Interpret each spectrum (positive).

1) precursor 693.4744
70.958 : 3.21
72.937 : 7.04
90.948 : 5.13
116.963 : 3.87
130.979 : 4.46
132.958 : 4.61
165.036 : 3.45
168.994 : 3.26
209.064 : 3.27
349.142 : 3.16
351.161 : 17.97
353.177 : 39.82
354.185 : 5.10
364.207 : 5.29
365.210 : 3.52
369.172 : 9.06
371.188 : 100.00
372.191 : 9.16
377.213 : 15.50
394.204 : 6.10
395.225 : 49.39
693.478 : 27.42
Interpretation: Not annotated. Retention time: 7.2 min.

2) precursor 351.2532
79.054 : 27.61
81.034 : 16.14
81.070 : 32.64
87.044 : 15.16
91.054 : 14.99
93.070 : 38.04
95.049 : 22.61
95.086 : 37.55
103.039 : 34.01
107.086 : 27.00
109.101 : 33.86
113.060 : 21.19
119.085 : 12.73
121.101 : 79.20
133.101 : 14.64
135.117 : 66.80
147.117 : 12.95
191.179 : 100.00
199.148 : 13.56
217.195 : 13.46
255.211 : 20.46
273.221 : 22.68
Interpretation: Ion C21H35O4+, likely [M+H]+ of C21H34O4; structure open. Retention time: 7.3 min.
Annotated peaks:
  273.221 C19H29O+ (loss of C2H6O3)
  255.211 C19H27+ (loss of C2H8O4)
  217.195 C16H25+
  191.179 C14H23+
  147.117 C11H15+
  119.085 C9H11+
  113.060 C6H9O2+
  109.101 C8H13+
  107.086 C8H11+
  103.039 C4H7O3+
  95.086 C7H11+
  95.049 C6H7O+
  93.070 C7H9+
  91.054 C7H7+
  87.044 C4H7O2+
  81.070 C6H9+
  81.034 C5H5O+
  79.054 C6H7+

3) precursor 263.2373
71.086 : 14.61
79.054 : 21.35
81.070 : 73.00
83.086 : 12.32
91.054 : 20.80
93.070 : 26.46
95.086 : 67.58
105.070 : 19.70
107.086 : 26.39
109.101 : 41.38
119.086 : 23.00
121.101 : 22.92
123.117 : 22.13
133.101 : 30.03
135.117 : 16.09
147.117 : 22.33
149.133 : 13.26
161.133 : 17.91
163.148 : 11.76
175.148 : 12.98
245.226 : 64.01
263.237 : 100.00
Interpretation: The ion is C18H31O+. Likely class: Fatty Acyls. Retention time: 7.2 min.
Annotated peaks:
  263.237 precursor
  245.226 C18H29+ (loss of H2O)
  175.148 C13H19+ (loss of C5H12O)
  163.148 C12H19+
  161.133 C12H17+
  149.133 C11H17+
  147.117 C11H15+
  119.086 C9H11+
  109.101 C8H13+
  107.086 C8H11+
  105.070 C8H9+
  95.086 C7H11+
  93.070 C7H9+
  91.054 C7H7+
  83.086 C6H11+
  81.070 C6H9+
  79.054 C6H7+
  71.086 C5H11+

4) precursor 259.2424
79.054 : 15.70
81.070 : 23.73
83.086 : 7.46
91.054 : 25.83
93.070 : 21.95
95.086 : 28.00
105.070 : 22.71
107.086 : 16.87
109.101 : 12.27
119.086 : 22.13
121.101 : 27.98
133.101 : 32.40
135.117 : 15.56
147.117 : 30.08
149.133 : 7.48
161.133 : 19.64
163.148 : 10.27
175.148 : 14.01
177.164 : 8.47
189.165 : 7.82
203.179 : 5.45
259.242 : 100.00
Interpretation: The ion is C19H31+. Retention time: 7.1 min.
Annotated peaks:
  259.242 precursor
  203.179 C15H23+ (loss of C4H8)
  189.165 C14H21+ (loss of C5H10)
  177.164 C13H21+ (loss of C6H10)
  175.148 C13H19+ (loss of C6H12)
  163.148 C12H19+ (loss of C7H12)
  161.133 C12H17+ (loss of C7H14)
  149.133 C11H17+
  147.117 C11H15+
  119.086 C9H11+
  109.101 C8H13+
  107.086 C8H11+
  105.070 C8H9+
  95.086 C7H11+
  93.070 C7H9+
  91.054 C7H7+
  83.086 C6H11+
  81.070 C6H9+
  79.054 C6H7+

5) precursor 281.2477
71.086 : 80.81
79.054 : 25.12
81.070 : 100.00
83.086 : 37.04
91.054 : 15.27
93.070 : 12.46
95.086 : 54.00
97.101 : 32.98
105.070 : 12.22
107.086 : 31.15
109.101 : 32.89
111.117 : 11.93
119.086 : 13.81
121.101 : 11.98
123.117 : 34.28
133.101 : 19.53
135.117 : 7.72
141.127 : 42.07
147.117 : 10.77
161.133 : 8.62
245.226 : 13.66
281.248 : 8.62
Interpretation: The ion is C18H33O2+. Likely class: Fatty Acyls. Retention time: 7.2 min.
Annotated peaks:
  281.248 precursor
  245.226 C18H29+ (loss of 2 H2O)
  147.117 C11H15+
  141.127 C9H17O+
  119.086 C9H11+
  111.117 C8H15+
  109.101 C8H13+
  107.086 C8H11+
  105.070 C8H9+
  97.101 C7H13+
  95.086 C7H11+
  93.070 C7H9+
  91.054 C7H7+
  83.086 C6H11+
  81.070 C6H9+
  79.054 C6H7+
  71.086 C5H11+

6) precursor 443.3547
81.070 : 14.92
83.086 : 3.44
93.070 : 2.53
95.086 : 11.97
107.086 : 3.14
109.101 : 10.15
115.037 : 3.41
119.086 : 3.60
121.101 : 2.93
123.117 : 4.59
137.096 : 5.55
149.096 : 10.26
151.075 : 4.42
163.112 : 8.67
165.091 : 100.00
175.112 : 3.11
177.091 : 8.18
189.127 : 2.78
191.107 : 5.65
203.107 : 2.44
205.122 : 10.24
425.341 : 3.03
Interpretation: The ion is C29H47O3+. Likely class: Prenol lipids. Retention time: 7.1 min.
Annotated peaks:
  205.122 C13H17O2+
  191.107 C12H15O2+
  177.091 C11H13O2+
  165.091 C10H13O2+
  163.112 C11H15O+
  151.075 C9H11O2+
  149.096 C10H13O+
  137.096 C9H13O+
  109.101 C8H13+
  95.086 C7H11+
  81.070 C6H9+
Structure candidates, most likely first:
  13'-carboxy-alpha-tocopherol, Cc1c(C)c2c(c(C)c1O)CCC(C)(CCCC(C)CCCC(C)CCCC(C)C(=O)O)O2 as [M+H-H2O]+, p=0.07
  CC(C=O)=CCCC(C)CCCC(C)CCCC1(C)CCc2c(C)c(O)c(C)c(C)c2O1 as [M+H]+ (in silico), p=0.03
  other, p=0.90

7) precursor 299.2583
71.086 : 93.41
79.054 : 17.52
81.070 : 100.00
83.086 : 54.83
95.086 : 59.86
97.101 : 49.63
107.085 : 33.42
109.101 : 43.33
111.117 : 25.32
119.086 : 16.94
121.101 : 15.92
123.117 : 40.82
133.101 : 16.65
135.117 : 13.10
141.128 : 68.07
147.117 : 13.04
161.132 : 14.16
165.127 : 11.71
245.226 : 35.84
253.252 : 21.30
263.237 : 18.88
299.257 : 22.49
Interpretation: The ion is C18H35O3+. Likely class: Fatty Acyls. Retention time: 7.2 min.
Annotated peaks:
  299.257 precursor
  263.237 C18H31O+ (loss of 2 H2O)
  253.252 C17H33O+ (loss of CH2O2)
  245.226 C18H29+ (loss of 3 H2O)
  161.132 C12H17+
  147.117 C11H15+
  141.128 C9H17O+
  119.086 C9H11+
  111.117 C8H15+
  109.101 C8H13+
  107.085 C8H11+
  97.101 C7H13+
  95.086 C7H11+
  83.086 C6H11+
  81.070 C6H9+
  79.054 C6H7+
  71.086 C5H11+

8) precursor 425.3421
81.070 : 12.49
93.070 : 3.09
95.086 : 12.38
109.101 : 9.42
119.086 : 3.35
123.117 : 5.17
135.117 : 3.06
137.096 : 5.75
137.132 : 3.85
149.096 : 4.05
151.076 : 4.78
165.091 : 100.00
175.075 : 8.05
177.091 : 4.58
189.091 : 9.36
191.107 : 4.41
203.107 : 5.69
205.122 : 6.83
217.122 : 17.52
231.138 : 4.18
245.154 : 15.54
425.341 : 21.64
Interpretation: Ion C29H45O2+, likely [M+H]+ of C29H44O2; structure open. Likely class: Prenol lipids. Retention time: 7.1 min.
Annotated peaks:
  425.341 precursor
  245.154 C16H21O2+
  231.138 C15H19O2+
  217.122 C14H17O2+
  205.122 C13H17O2+
  203.107 C13H15O2+
  191.107 C12H15O2+
  189.091 C12H13O2+
  177.091 C11H13O2+
  175.075 C11H11O2+
  165.091 C10H13O2+
  151.076 C9H11O2+
  149.096 C10H13O+
  137.096 C9H13O+
  109.101 C8H13+
  95.086 C7H11+
  81.070 C6H9+
Structure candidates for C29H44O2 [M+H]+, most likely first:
  alpha-Tocotrienol, CC(C)=CCCC(C)=CCCC(C)=CCCC1(C)CCc2c(C)c(O)c(C)c(C)c2O1, p=0.55
  C=CC(=C(C)CCC=C(C)CCCC(C)C)C1(C)CCc2c(C)c(O)c(C)c(C)c2O1, p=0.03
  other, p=0.42

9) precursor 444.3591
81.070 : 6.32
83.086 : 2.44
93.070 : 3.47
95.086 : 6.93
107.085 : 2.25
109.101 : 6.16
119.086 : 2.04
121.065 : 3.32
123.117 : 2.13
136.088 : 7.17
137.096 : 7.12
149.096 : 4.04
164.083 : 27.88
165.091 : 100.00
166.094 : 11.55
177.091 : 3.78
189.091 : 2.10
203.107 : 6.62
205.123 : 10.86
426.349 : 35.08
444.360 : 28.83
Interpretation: Level 4: C27H45N3O2 | [M+H]+. Retention time: 7.4 min.
Annotated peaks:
  444.360 precursor
  426.349 C27H44N3O+ (loss of H2O)
  205.123 C13H17O2+
  203.107 C13H15O2+
  165.091 C10H13O2+
  164.083 C10H12O2+•
  149.096 C10H13O+
  137.096 C9H13O+
  109.101 C8H13+
  95.086 C7H11+
  81.070 C6H9+

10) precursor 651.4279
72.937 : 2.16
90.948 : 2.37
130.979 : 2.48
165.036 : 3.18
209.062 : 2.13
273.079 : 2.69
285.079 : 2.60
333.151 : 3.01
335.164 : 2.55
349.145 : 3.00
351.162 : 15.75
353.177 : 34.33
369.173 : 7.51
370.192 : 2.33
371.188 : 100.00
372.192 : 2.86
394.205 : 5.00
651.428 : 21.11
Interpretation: Unknown. Retention time: 7.2 min.

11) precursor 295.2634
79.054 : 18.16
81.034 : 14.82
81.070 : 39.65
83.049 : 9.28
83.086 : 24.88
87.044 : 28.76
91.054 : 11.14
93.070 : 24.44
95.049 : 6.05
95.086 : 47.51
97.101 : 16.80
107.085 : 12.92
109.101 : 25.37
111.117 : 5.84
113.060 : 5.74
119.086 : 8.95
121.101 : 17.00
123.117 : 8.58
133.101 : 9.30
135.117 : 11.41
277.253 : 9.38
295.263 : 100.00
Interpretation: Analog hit: FA 20:2 | [M+H]+ | delta -14.0157 | -CH2. Likely C19H34O2, observed as [M+H]+. Suggests one CH2 fewer (demethylated form or lower homolog). The scaffold is a hypothesis. Retention time: 7.3 min.
Annotated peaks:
  295.263 precursor
  277.253 C19H33O+ (loss of H2O)
  119.086 C9H11+
  111.117 C8H15+
  109.101 C8H13+
  107.085 C8H11+
  97.101 C7H13+
  95.086 C7H11+
  95.049 C6H7O+
  93.070 C7H9+
  91.054 C7H7+
  83.086 C6H11+
  83.049 C5H7O+
  81.070 C6H9+
  79.054 C6H7+

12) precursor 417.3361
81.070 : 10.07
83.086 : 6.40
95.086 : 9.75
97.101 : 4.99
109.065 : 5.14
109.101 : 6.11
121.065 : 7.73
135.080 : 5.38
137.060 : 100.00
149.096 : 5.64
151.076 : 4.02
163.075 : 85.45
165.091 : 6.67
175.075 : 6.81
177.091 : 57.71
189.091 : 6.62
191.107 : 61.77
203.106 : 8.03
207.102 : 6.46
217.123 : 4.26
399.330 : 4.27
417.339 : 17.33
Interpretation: The ion is C27H45O3+. Likely class: Prenol lipids. Retention time: 7.2 min.
Annotated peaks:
  417.339 precursor
  217.123 C14H17O2+
  207.102 C12H15O3+
  203.106 C13H15O2+
  191.107 C12H15O2+
  189.091 C12H13O2+
  177.091 C11H13O2+
  175.075 C11H11O2+
  165.091 C10H13O2+
  163.075 C10H11O2+
  151.076 C9H11O2+
  149.096 C10H13O+
  137.060 C8H9O2+
  135.080 C9H11O+
  121.065 C8H9O+
  109.101 C8H13+
  109.065 C7H9O+
  97.101 C7H13+
  95.086 C7H11+
  83.086 C6H11+
  81.070 C6H9+

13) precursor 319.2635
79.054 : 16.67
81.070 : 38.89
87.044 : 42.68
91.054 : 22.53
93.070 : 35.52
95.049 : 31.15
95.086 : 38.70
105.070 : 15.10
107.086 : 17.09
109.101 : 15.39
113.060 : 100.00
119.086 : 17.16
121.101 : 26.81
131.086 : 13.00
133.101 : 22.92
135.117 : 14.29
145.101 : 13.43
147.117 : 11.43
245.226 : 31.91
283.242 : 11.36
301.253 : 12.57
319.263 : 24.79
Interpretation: The ion is C21H35O2+. Retention time: 7.3 min.
Annotated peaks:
  319.263 precursor
  301.253 C21H33O+ (loss of H2O)
  283.242 C21H31+ (loss of 2 H2O)
  245.226 C18H29+ (loss of C3H6O2)
  147.117 C11H15+
  145.101 C11H13+
  131.086 C10H11+
  119.086 C9H11+
  113.060 C6H9O2+
  109.101 C8H13+
  107.086 C8H11+
  105.070 C8H9+
  95.086 C7H11+
  95.049 C6H7O+
  93.070 C7H9+
  91.054 C7H7+
  87.044 C4H7O2+
  81.070 C6H9+
  79.054 C6H7+

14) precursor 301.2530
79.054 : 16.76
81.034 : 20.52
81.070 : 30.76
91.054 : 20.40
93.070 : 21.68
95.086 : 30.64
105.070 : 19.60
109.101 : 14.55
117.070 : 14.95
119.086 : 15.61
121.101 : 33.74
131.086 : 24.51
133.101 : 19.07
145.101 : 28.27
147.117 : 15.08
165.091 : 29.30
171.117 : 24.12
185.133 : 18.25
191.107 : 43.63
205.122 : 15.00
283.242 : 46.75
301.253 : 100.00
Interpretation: The ion is C21H33O+. Retention time: 7.1 min.
Annotated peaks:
  301.253 precursor
  283.242 C21H31+ (loss of H2O)
  185.133 C14H17+
  171.117 C13H15+
  147.117 C11H15+
  145.101 C11H13+
  131.086 C10H11+
  119.086 C9H11+
  117.070 C9H9+
  109.101 C8H13+
  105.070 C8H9+
  95.086 C7H11+
  93.070 C7H9+
  91.054 C7H7+
  81.070 C6H9+
  81.034 C5H5O+
  79.054 C6H7+

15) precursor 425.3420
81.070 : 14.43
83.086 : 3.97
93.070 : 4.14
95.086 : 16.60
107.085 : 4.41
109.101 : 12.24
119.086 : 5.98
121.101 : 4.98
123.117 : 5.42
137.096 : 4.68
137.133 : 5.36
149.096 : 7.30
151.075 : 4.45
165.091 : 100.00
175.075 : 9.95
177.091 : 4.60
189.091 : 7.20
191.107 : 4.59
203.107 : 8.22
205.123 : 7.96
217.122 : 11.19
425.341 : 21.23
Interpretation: Ion C29H45O2+, likely [M+H]+ of C29H44O2; structure open. Likely class: Prenol lipids. Retention time: 7.4 min.
Annotated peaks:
  425.341 precursor
  217.122 C14H17O2+
  205.123 C13H17O2+
  203.107 C13H15O2+
  191.107 C12H15O2+
  189.091 C12H13O2+
  177.091 C11H13O2+
  175.075 C11H11O2+
  165.091 C10H13O2+
  151.075 C9H11O2+
  149.096 C10H13O+
  137.133 C10H17+
  137.096 C9H13O+
  119.086 C9H11+
  109.101 C8H13+
  107.085 C8H11+
  95.086 C7H11+
  93.070 C7H9+
  81.070 C6H9+
Structure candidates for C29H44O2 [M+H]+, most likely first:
  alpha-Tocotrienol, CC(C)=CCCC(C)=CCCC(C)=CCCC1(C)CCc2c(C)c(O)c(C)c(C)c2O1, p=0.55
  C=CC(=C(C)CCC=C(C)CCCC(C)C)C1(C)CCc2c(C)c(O)c(C)c(C)c2O1, p=0.03
  other, p=0.42

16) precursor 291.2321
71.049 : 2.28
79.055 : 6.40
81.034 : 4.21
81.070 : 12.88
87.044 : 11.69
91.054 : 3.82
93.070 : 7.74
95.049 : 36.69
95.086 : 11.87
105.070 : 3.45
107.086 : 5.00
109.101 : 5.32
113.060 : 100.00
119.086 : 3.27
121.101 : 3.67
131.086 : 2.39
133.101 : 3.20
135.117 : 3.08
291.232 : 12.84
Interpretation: The ion is C19H31O2+. Retention time: 7.3 min.
Annotated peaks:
  291.232 precursor
  113.060 C6H9O2+
  109.101 C8H13+
  107.086 C8H11+
  95.086 C7H11+
  95.049 C6H7O+
  93.070 C7H9+
  87.044 C4H7O2+
  81.070 C6H9+
  81.034 C5H5O+
  79.055 C6H7+

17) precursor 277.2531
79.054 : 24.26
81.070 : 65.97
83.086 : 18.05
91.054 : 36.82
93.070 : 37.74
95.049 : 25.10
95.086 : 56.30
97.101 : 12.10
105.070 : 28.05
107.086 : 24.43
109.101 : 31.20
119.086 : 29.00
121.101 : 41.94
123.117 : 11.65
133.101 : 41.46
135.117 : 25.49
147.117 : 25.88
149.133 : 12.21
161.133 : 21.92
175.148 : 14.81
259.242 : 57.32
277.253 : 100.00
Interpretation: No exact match. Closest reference: FA 18:2 ([M+H-H2O]+ 263.2369), shifted by +14.0157 (+CH2). Ion formula C19H33O+. Most simply one more CH2 (methylated form or homolog), position undetermined. The link is tentative. Retention time: 7.4 min.
Annotated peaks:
  277.253 precursor
  259.242 C19H31+ (loss of H2O)
  175.148 C13H19+
  161.133 C12H17+
  149.133 C11H17+
  147.117 C11H15+
  119.086 C9H11+
  109.101 C8H13+
  107.086 C8H11+
  105.070 C8H9+
  97.101 C7H13+
  95.086 C7H11+
  93.070 C7H9+
  91.054 C7H7+
  83.086 C6H11+
  81.070 C6H9+
  79.054 C6H7+

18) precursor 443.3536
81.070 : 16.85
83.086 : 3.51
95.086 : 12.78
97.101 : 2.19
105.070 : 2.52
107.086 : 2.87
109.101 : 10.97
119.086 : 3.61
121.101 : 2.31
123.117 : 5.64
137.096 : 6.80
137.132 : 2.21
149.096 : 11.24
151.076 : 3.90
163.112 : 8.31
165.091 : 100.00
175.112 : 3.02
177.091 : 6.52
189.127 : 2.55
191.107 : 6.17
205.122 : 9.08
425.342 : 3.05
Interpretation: The ion is C29H47O3+. Likely class: Prenol lipids. Retention time: 7.1 min.
Annotated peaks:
  205.122 C13H17O2+
  191.107 C12H15O2+
  177.091 C11H13O2+
  165.091 C10H13O2+
  163.112 C11H15O+
  149.096 C10H13O+
  137.096 C9H13O+
  109.101 C8H13+
  95.086 C7H11+
  81.070 C6H9+
Structure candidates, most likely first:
  13'-carboxy-alpha-tocopherol, Cc1c(C)c2c(c(C)c1O)CCC(C)(CCCC(C)CCCC(C)CCCC(C)C(=O)O)O2 as [M+H-H2O]+, p=0.07
  CC(C=O)=CCCC(C)CCCC(C)CCCC1(C)CCc2c(C)c(O)c(C)c(C)c2O1 as [M+H]+ (in silico), p=0.03
  other, p=0.90

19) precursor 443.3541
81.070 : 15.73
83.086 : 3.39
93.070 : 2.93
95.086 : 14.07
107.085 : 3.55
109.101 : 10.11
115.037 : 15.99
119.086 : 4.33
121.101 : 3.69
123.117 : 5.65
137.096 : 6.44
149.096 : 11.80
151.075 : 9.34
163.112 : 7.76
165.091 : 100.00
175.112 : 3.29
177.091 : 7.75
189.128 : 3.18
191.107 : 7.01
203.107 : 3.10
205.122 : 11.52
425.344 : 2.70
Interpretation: The ion is C29H47O3+. Likely class: Prenol lipids. Retention time: 7.1 min.
Annotated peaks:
  205.122 C13H17O2+
  191.107 C12H15O2+
  177.091 C11H13O2+
  165.091 C10H13O2+
  163.112 C11H15O+
  151.075 C9H11O2+
  149.096 C10H13O+
  137.096 C9H13O+
  119.086 C9H11+
  109.101 C8H13+
  95.086 C7H11+
  81.070 C6H9+
Structure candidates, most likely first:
  13'-carboxy-alpha-tocopherol, Cc1c(C)c2c(c(C)c1O)CCC(C)(CCCC(C)CCCC(C)CCCC(C)C(=O)O)O2 as [M+H-H2O]+, p=0.07
  CC(C=O)=CCCC(C)CCCC(C)CCCC1(C)CCc2c(C)c(O)c(C)c(C)c2O1 as [M+H]+ (in silico), p=0.03
  other, p=0.90

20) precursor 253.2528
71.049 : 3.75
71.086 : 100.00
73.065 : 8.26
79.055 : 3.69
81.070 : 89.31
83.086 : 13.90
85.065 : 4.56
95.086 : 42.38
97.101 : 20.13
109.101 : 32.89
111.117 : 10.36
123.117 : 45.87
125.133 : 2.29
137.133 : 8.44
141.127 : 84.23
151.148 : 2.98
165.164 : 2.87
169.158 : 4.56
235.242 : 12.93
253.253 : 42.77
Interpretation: The ion is C17H33O+. Likely class: Fatty Acyls. Retention time: 7.2 min.
Annotated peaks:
  253.253 precursor
  235.242 C17H31+ (loss of H2O)
  169.158 C11H21O+ (loss of C6H12)
  141.127 C9H17O+
  137.133 C10H17+
  111.117 C8H15+
  109.101 C8H13+
  97.101 C7H13+
  95.086 C7H11+
  85.065 C5H9O+
  83.086 C6H11+
  81.070 C6H9+
  73.065 C4H9O+
  71.086 C5H11+

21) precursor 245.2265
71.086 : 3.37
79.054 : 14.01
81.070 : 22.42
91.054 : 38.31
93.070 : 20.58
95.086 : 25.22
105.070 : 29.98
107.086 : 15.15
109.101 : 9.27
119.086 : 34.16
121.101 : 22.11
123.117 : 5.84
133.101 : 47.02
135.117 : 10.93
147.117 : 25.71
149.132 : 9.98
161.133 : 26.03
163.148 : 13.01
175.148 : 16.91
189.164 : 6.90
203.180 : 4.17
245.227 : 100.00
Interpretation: The ion is C18H29+. Retention time: 7.2 min.
Annotated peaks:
  245.227 precursor
  203.180 C15H23+ (loss of C3H6)
  189.164 C14H21+ (loss of C4H8)
  175.148 C13H19+ (loss of C5H10)
  163.148 C12H19+ (loss of C6H10)
  161.133 C12H17+ (loss of C6H12)
  149.132 C11H17+ (loss of C7H12)
  147.117 C11H15+ (loss of C7H14)
  119.086 C9H11+
  109.101 C8H13+
  107.086 C8H11+
  105.070 C8H9+
  95.086 C7H11+
  93.070 C7H9+
  91.054 C7H7+
  81.070 C6H9+
  79.054 C6H7+
  71.086 C5H11+

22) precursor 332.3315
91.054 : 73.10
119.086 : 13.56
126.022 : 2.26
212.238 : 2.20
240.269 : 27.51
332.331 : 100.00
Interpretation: The ion is C23H42N+. Likely class: Benzene and substituted derivatives. Retention time: 7.4 min.
Annotated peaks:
  332.331 precursor
  240.269 C16H34N+ (loss of C7H8)
  119.086 C9H11+
  91.054 C7H7+

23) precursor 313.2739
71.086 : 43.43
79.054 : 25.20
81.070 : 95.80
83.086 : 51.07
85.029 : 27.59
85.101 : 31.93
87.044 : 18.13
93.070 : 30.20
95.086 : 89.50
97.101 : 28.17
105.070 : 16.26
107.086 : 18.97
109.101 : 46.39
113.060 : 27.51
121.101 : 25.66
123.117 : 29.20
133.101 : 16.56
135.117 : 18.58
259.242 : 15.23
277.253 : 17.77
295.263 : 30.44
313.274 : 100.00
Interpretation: The ion is C19H37O3+. Retention time: 7.4 min.
Annotated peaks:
  313.274 precursor
  295.263 C19H35O2+ (loss of H2O)
  277.253 C19H33O+ (loss of 2 H2O)
  259.242 C19H31+ (loss of 3 H2O)
  113.060 C6H9O2+
  109.101 C8H13+
  107.086 C8H11+
  105.070 C8H9+
  97.101 C7H13+
  95.086 C7H11+
  93.070 C7H9+
  87.044 C4H7O2+
  85.101 C6H13+
  85.029 C4H5O2+
  83.086 C6H11+
  81.070 C6H9+
  79.054 C6H7+
  71.086 C5H11+

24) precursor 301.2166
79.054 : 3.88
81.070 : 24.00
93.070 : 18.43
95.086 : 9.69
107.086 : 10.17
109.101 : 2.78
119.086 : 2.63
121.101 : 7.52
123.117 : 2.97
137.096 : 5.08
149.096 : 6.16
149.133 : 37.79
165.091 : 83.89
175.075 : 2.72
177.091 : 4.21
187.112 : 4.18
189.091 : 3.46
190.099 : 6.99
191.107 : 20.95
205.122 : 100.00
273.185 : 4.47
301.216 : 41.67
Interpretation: The ion is C20H29O2+. Retention time: 7.4 min.
Annotated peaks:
  301.216 precursor
  273.185 C18H25O2+ (loss of C2H4)
  205.122 C13H17O2+ (loss of C7H12)
  191.107 C12H15O2+
  187.112 C13H15O+
  177.091 C11H13O2+
  165.091 C10H13O2+
  149.133 C11H17+
  149.096 C10H13O+
  137.096 C9H13O+
  107.086 C8H11+
  95.086 C7H11+
  93.070 C7H9+
  81.070 C6H9+

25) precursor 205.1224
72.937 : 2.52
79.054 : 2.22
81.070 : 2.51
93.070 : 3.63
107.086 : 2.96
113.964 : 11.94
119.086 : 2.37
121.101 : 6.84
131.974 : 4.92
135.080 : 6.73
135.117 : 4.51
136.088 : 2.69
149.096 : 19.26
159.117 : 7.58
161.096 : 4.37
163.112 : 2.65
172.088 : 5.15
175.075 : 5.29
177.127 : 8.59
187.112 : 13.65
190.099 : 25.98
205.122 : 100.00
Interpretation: The ion is C13H17O2+. Retention time: 7.3 min.
Annotated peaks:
  205.122 precursor
  190.099 C12H14O2+•
  187.112 C13H15O+ (loss of H2O)
  177.127 C12H17O+ (loss of CO)
  175.075 C11H11O2+ (loss of C2H6)
  172.088 C12H12O+•
  163.112 C11H15O+ (loss of C2H2O)
  161.096 C11H13O+ (loss of C2H4O)
  159.117 C12H15+ (loss of CH2O2)
  149.096 C10H13O+ (loss of C3H4O)
  136.088 C9H12O+•
  135.080 C9H11O+ (loss of C4H6O)
  119.086 C9H11+ (loss of C4H6O2)
  107.086 C8H11+ (loss of C5H6O2)
  93.070 C7H9+
  81.070 C6H9+
  79.054 C6H7+

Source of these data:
Organisms in the study include: Homo sapiens, Solanum lycopersicum
MS platform: Q Exactive
Sample metadata: group: mixture percent fecal 1_fecal 2_tomato_serum: 40_20_20_20; extract: 70/30 methanol/water, SPE; method: C18-RTshift chromatography, positive mode, Q Exactive; material: mixture of extracts
Data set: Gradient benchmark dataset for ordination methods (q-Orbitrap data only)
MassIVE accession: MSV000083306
